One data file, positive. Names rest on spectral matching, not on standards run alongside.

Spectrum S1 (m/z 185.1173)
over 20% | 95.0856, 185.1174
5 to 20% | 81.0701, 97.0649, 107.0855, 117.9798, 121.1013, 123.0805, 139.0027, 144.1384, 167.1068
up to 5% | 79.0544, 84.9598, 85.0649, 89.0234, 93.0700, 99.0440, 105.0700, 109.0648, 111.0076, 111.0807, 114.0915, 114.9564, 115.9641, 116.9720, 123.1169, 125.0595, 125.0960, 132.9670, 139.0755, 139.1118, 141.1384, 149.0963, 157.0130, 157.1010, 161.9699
Ion C10H17O3+, likely [M+H]+ of C10H16O3; structure open. Estimated probability 0.79. Retention 420 s.

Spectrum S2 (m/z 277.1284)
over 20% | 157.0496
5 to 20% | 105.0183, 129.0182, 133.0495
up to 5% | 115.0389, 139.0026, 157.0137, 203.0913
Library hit: Triethyl citrate; C12H20O7; [M+H]+; CCOC(=O)CC(O)(CC(=O)OCC)C(=O)OCC. Belongs to Carboxylic acids and derivatives. Retention 419 s.

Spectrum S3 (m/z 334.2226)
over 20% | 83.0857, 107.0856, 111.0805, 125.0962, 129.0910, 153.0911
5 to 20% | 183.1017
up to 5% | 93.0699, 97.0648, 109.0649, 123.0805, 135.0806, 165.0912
Ion C16H32NO6+, likely [M+NH4]+ of C16H28O6; structure open. Estimated probability 0.98. Retention 418 s.

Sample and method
Source given for the study: environmental samples
Mass spectrometer: Q Exactive
Study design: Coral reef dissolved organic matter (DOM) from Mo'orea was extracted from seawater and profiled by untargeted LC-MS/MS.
Method: Q Exactive LC-MS/MS, PPL extract
Setting: coral reef, Mo'orea
Material: seawater DOM (PPL extract)
Dataset: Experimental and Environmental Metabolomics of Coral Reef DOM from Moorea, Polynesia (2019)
